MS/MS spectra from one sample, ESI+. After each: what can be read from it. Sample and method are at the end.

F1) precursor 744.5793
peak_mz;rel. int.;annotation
89.0595;1.000;C4H9O2+
133.0857;0.618;C6H13O3+
45.0334;0.405;C2H5O+
71.0863;0.268;C5H11+
177.1115;0.209;C8H17O4+
57.0699;0.190;C4H9+
87.0433;0.171;C4H7O2+
85.1007;0.151;C6H13+
99.1151;0.116;
117.0902;0.079;C6H13O2+
111.1164;0.077;C8H15+
313.3086;0.069;
207.0953;0.064;
727.5511;0.060;
Annotation: Ion C38H82NO12+, likely [M+NH4]+ of C38H78O12; structure open. Class: Organooxygen compounds. Retention 14.6 min.
Chance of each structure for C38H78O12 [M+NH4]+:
- CCCCCCCCCCCCCCCCOCCOCCOCCOCCOCCOCCOCCOCCOCCOCCOCCO: 0.44
- other: 0.56

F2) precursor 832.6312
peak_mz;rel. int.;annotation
89.0595;1.000;C4H9O2+
133.0862;0.750;C6H13O3+
832.6339;0.394;C42H90NO14+ (precursor)
177.1114;0.338;C8H17O4+
71.0853;0.290;C5H11+
117.0911;0.214;C6H13O2+
57.0701;0.171;C4H9+
73.0638;0.169;
221.1381;0.143;C10H21O5+
99.1165;0.136;C7H15+
111.1163;0.108;C8H15+
313.3111;0.103;C20H41O2+
815.6046;0.093;
309.1881;0.088;
Annotation: Ion C42H90NO14+, likely [M+NH4]+ of C42H86O14; structure open. Class: Organooxygen compounds. Retention 14.4 min.
Chance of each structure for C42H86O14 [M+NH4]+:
- CCCCCCCCCCCCCCCCOCCOCCOCCOCCOCCOCCOCCOCCOCCOCCOCCOCCOCCO: 0.30
- other: 0.70

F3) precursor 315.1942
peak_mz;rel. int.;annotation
55.0545;1.000;C4H7+
255.1758;0.995;
69.0700;0.709;C5H9+
211.1469;0.701;
197.0963;0.523;C14H13O+ loss of C6H14O2
117.0700;0.448;C9H9+ loss of C11H18O3
169.1001;0.440;
121.1006;0.418;C9H13+ loss of C11H14O3
213.1277;0.415;C15H17O+ loss of C5H10O2
123.1164;0.366;C9H15+ loss of C11H12O3
199.1144;0.365;
171.0790;0.364;
194.1096;0.342;C15H14+•
93.0697;0.335;C7H9+
Annotation: Ion formula C20H27O3+; adduct and structure open. Retention 14.7 min.

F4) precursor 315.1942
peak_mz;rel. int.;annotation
119.0862;1.000;C9H11+ loss of C11H16O3
55.0542;0.984;C4H7+
81.0707;0.936;C6H9+
255.1725;0.905;
69.0699;0.729;C5H9+
170.1084;0.727;C13H14+•
200.1183;0.705;
109.0642;0.679;C7H9O+
131.0854;0.619;C10H11+ loss of C10H16O3
93.0704;0.583;C7H9+
95.0490;0.578;C6H7O+
157.1008;0.566;C12H13+ loss of C8H14O3
143.0853;0.548;C11H11+ loss of C9H16O3
173.0968;0.508;C12H13O+ loss of C8H14O2
Annotation: Ion formula C20H27O3+; adduct and structure open. Retention 14.7 min.
Chance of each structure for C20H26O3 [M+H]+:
- 4-Oxoretinoic acid, CC(C=CC1=C(C)C(=O)CCC1(C)C)=CC=CC(C)=CC(=O)O: 0.45
- other: 0.55

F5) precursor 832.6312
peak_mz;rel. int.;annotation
89.0599;1.000;C4H9O2+
133.0861;0.704;C6H13O3+
177.1117;0.460;C8H17O4+
832.6360;0.371;C42H90NO14+ (precursor)
131.0705;0.221;C6H11O3+
85.1011;0.211;C6H13+
45.0330;0.199;C2H5O+
117.0922;0.163;
221.1394;0.149;C10H21O5+
57.0694;0.139;C4H9+
815.6118;0.136;C42H87O14+ loss of NH3
71.0862;0.133;C5H11+
99.1173;0.130;C7H15+
111.1164;0.123;C8H15+
Annotation: Ion C42H90NO14+, likely [M+NH4]+ of C42H86O14; structure open. Class: Organooxygen compounds. Retention 14.4 min.
Chance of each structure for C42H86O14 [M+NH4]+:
- CCCCCCCCCCCCCCCCOCCOCCOCCOCCOCCOCCOCCOCCOCCOCCOCCOCCOCCO: 0.30
- other: 0.70

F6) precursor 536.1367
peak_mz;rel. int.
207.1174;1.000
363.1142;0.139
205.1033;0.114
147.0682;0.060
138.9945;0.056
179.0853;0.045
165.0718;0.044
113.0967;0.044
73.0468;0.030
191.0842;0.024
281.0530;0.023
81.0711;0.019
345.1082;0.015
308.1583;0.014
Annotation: No annotation. Retention 14.5 min.

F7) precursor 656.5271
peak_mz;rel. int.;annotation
89.0602;1.000;
45.0338;0.855;C2H5O+
133.0862;0.411;
85.1018;0.277;C6H13+
57.0697;0.252;C4H9+
71.0861;0.173;C5H11+
177.1103;0.136;
98.1062;0.076;
221.1372;0.061;
99.1159;0.060;C7H15+
83.0852;0.060;C6H11+
71.0482;0.056;
112.1204;0.054;
309.1868;0.052;
Annotation: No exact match. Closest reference: Polidocanol, CCCCCCCCCCCCOCCOCCOCCOCCOCCOCCOCCOCCOCCO ([M+NH4]+ 600.4681), shifted by +56.0626 (+C4H8). That gives C34H70O10 ([M+NH4]+). Suggests C4H8 more (longer chain). The link is tentative. Retention 14.8 min.

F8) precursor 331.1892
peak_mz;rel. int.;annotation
187.1116;1.000;C13H15O+ loss of C7H12O3
151.0768;0.988;
99.0449;0.966;C5H7O2+
149.0945;0.771;
134.0930;0.760;
93.0698;0.651;C7H9+
131.0849;0.633;C10H11+
77.0384;0.621;C6H5+
147.0758;0.565;
175.1112;0.489;C12H15O+ loss of C8H12O3
227.1436;0.470;C16H19O+ loss of C4H8O3
182.1097;0.422;C14H14+•
144.0905;0.379;
163.1089;0.349;
Annotation: Ion formula C20H27O4+; adduct and structure open. Retention 14.6 min.

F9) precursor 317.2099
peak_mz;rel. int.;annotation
95.0863;1.000;C7H11+
163.1505;0.589;
105.0706;0.538;C8H9+
93.0687;0.433;
55.0191;0.431;
97.0645;0.380;C6H9O+
211.1513;0.364;
189.1326;0.353;
199.1486;0.338;C15H19+ loss of C5H10O3
161.1325;0.326;C12H17+ loss of C8H12O3
170.1095;0.314;C13H14+•
79.0540;0.310;C6H7+
207.0898;0.309;
177.0518;0.302;
Annotation: Ion formula C20H29O3+; adduct and structure open. Retention 14.4 min.

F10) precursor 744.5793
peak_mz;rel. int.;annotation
89.0600;1.000;C4H9O2+
133.0867;0.588;C6H13O3+
71.0856;0.327;C5H11+
45.0340;0.258;C2H5O+
57.0702;0.241;C4H9+
177.1125;0.206;C8H17O4+
85.1017;0.147;C6H13+
97.1003;0.122;C7H13+
73.0643;0.106;C4H9O+
87.0445;0.085;C4H7O2+
99.1158;0.071;
727.5544;0.062;C38H79O12+ loss of NH3
113.0967;0.061;C7H13O+
219.1221;0.055;C10H19O5+
Annotation: Ion C38H82NO12+, likely [M+NH4]+ of C38H78O12; structure open. Class: Organooxygen compounds. Retention 14.6 min.
Chance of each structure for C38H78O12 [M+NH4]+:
- CCCCCCCCCCCCCCCCOCCOCCOCCOCCOCCOCCOCCOCCOCCOCCOCCO: 0.44
- other: 0.56

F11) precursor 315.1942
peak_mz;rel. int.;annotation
143.0857;1.000;C11H11+ loss of C9H16O3
255.1754;0.918;C18H23O+ loss of C2H4O2
69.0705;0.806;C5H9+
133.1002;0.753;
135.0805;0.665;C9H11O+ loss of C11H16O2
147.0801;0.652;C10H11O+ loss of C10H16O2
199.1114;0.644;C14H15O+ loss of C6H12O2
81.0705;0.641;C6H9+
145.0643;0.630;C10H9O+ loss of C10H18O2
119.0865;0.625;C9H11+ loss of C11H16O3
153.0700;0.604;C12H9+ loss of C8H18O3
187.1472;0.594;
185.1327;0.578;C14H17+ loss of C6H10O3
159.0818;0.557;
Annotation: Ion formula C20H27O3+; adduct and structure open. Retention 14.6 min.

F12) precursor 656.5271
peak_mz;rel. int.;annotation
89.0595;1.000;
45.0331;0.380;C2H5O+
133.0860;0.324;
57.0698;0.233;C4H9+
177.1112;0.229;
71.0858;0.214;C5H11+
131.0707;0.120;C6H11O3+
85.1020;0.101;C6H13+
453.2228;0.082;
357.3384;0.068;
97.0991;0.066;
117.0901;0.066;C6H13O2+
111.0434;0.057;
119.0849;0.053;
Annotation: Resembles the [M+NH4]+ spectrum of Polidocanol (CCCCCCCCCCCCOCCOCCOCCOCCOCCOCCOCCOCCOCCO, m/z 600.4681); the precursor differs by +C4H8. Formula C34H70O10, [M+NH4]+. Likely change: C4H8 more (longer chain). Treat the relationship as a lead only. Retention 14.7 min.

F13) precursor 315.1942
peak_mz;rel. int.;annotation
255.1741;1.000;C18H23O+ loss of C2H4O2
157.1014;0.930;C12H13+ loss of C8H14O3
69.0703;0.641;C5H9+
143.0840;0.616;
121.1012;0.577;C9H13+ loss of C11H14O3
197.0958;0.523;C14H13O+ loss of C6H14O2
95.0849;0.492;C7H11+
105.0705;0.486;C8H9+
185.0953;0.476;C13H13O+ loss of C7H14O2
142.0773;0.467;C11H10+•
183.1158;0.447;
123.0806;0.427;C8H11O+ loss of C12H16O2
81.0705;0.419;C6H9+
175.0760;0.337;C11H11O2+ loss of C9H16O
Annotation: Ion formula C20H27O3+; adduct and structure open. Retention 14.6 min.

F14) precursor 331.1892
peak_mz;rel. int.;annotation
55.0545;1.000;C4H7+
175.1111;0.923;C12H15O+ loss of C8H12O3
111.0798;0.810;C7H11O+
91.0547;0.802;C7H7+
81.0704;0.734;C6H9+
191.1090;0.710;
171.1126;0.642;
83.0857;0.626;C6H11+
107.0850;0.619;C8H11+
202.1006;0.565;
119.0888;0.553;
93.0693;0.540;C7H9+
109.0648;0.503;C7H9O+
149.0934;0.499;
Annotation: Ion formula C20H27O4+; adduct and structure open. Retention 14.6 min.

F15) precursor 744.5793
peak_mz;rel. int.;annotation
89.0596;1.000;C4H9O2+
133.0856;0.561;C6H13O3+
71.0855;0.455;C5H11+
45.0329;0.441;C2H5O+
57.0696;0.252;C4H9+
97.1009;0.244;C7H13+
177.1120;0.215;C8H17O4+
85.1007;0.144;C6H13+
87.0425;0.115;
113.1314;0.098;
744.5818;0.098;C38H82NO12+ (precursor)
73.0642;0.092;C4H9O+
117.0892;0.081;
313.3087;0.076;
Annotation: Ion C38H82NO12+, likely [M+NH4]+ of C38H78O12; structure open. Class: Organooxygen compounds. Retention 14.6 min.
Chance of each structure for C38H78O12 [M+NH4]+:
- CCCCCCCCCCCCCCCCOCCOCCOCCOCCOCCOCCOCCOCCOCCOCCOCCO: 0.44
- other: 0.56

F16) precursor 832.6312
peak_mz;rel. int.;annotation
89.0605;1.000;C4H9O2+
133.0869;0.544;C6H13O3+
177.1131;0.402;C8H17O4+
45.0341;0.385;C2H5O+
832.6311;0.278;C42H90NO14+ (precursor)
117.0914;0.212;C6H13O2+
815.6044;0.183;
71.0861;0.179;C5H11+
221.1385;0.134;C10H21O5+
85.1020;0.127;C6H13+
57.0699;0.117;C4H9+
313.3115;0.113;C20H41O2+
175.0959;0.101;C8H15O4+
131.0716;0.101;
Annotation: Ion C42H90NO14+, likely [M+NH4]+ of C42H86O14; structure open. Class: Organooxygen compounds. Retention 14.4 min.
Chance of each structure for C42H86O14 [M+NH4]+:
- CCCCCCCCCCCCCCCCOCCOCCOCCOCCOCCOCCOCCOCCOCCOCCOCCOCCOCCO: 0.30
- other: 0.70

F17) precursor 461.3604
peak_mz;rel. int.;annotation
81.0696;1.000;C6H9+
83.0858;0.605;C6H11+
133.1003;0.537;C10H13+
173.1319;0.451;C13H17+
161.1308;0.374;
239.1807;0.333;C18H23+
121.0993;0.332;
95.0848;0.297;C7H11+
189.1623;0.267;
107.0835;0.262;
69.0689;0.243;C5H9+
293.2422;0.236;
55.0544;0.231;C4H7+
365.3159;0.208;
Annotation: Ion formula C29H49O4+; adduct and structure open. Retention 14.6 min.
Chance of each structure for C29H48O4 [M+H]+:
- Lexacalcitol, C=C1C(=CC=C2CCCC3(C)C2CCC3C(C)OCCCC(O)(CC)CC)CC(O)CC1O: 0.23
- Topsentisterol C3, COC1C=C2C3CCC(C(C)C=CC(C)C(C)C)C3(C)CCC2(O)C2(C)CCC(O)CC12O: 0.05
- CC(=CC(C)C1CCC2C3=CC(O)C4(O)CC(O)CCC4(C)C3(O)CCC21C)C(C)C(C)C: 0.04
- CC(=O)OC1CC2C3CCC(C(C)CCCC(C)C)C3(C)CCC2C2(C)CCC(=O)CC12O: 0.04
- other: 0.64

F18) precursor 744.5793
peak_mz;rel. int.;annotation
89.0598;1.000;C4H9O2+
133.0859;0.486;C6H13O3+
45.0336;0.381;C2H5O+
177.1122;0.250;C8H17O4+
71.0860;0.248;C5H11+
73.0649;0.180;C4H9O+
87.0447;0.136;C4H7O2+
99.1165;0.096;C7H15+
85.1019;0.089;C6H13+
97.1018;0.082;C7H13+
727.5549;0.077;C38H79O12+ loss of NH3
131.0694;0.072;C6H11O3+
83.0857;0.064;C6H11+
57.0701;0.061;C4H9+
Annotation: Ion C38H82NO12+, likely [M+NH4]+ of C38H78O12; structure open. Class: Organooxygen compounds. Retention 14.5 min.
Chance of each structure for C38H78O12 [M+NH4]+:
- CCCCCCCCCCCCCCCCOCCOCCOCCOCCOCCOCCOCCOCCOCCOCCOCCO: 0.44
- other: 0.56

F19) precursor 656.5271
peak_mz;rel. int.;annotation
89.0596;1.000;
133.0855;0.863;
45.0335;0.707;C2H5O+
57.0695;0.601;C4H9+
71.0856;0.331;C5H11+
177.1107;0.264;
85.1013;0.246;C6H13+
83.0851;0.151;C6H11+
269.2833;0.101;C18H37O+
639.5007;0.066;
97.1003;0.065;C7H13+
90.0626;0.059;
117.0885;0.053;
125.1305;0.053;
Annotation: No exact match. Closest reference: Polidocanol, CCCCCCCCCCCCOCCOCCOCCOCCOCCOCCOCCOCCOCCO ([M+NH4]+ 600.4681), shifted by +56.0626 (+C4H8). Likely C34H70O10, observed as [M+NH4]+. Reads as C4H8 more (longer chain). The formula is firmer than the structure. Retention 14.7 min.

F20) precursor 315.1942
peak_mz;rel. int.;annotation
183.1170;1.000;C14H15+ loss of C6H12O3
213.1279;0.691;C15H17O+ loss of C5H10O2
143.0856;0.677;C11H11+ loss of C9H16O3
199.1123;0.641;C14H15O+ loss of C6H12O2
55.0545;0.639;C4H7+
105.0693;0.564;C8H9+
255.1739;0.561;C18H23O+ loss of C2H4O2
185.0958;0.523;C13H13O+ loss of C7H14O2
211.1499;0.515;
165.0719;0.479;
85.0295;0.473;
109.1007;0.463;C8H13+
194.1070;0.449;
81.0709;0.435;
Annotation: Ion formula C20H27O3+; adduct and structure open. Retention 14.6 min.

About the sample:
Source: Sandwithia guyanensis
MS platform: 6520 Quadrupole Time-of-Flight LC/MS
Preparation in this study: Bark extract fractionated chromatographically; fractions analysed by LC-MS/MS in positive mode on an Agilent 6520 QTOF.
Material: bark
Fraction: F14
Project: Sandwithia guyanensis extract and fractions
